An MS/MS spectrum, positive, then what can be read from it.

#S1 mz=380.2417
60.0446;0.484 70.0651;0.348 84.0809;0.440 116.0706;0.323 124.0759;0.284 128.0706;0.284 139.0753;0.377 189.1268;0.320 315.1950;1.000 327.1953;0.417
The ion is C21H34NO5+. Estimated probability 1.00. RT = 171 s.
Peaks: 60.0446: C2H6NO+; 70.0651: C4H8N+; 84.0809: C5H10N+; 116.0706: C5H10NO2+; 124.0759: C7H10NO+; 128.0706: C6H10NO2+; 139.0753: C8H11O2+; 189.1268: C13H17O+; 315.1950: C20H27O3+; 327.1953: C21H27O3+

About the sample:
Organism: Panthera leo
MS platform: Q Exactive
Method: LC-MS/MS, Q Exactive, DDA
Material: feces
Extract: 50% methanol
Study: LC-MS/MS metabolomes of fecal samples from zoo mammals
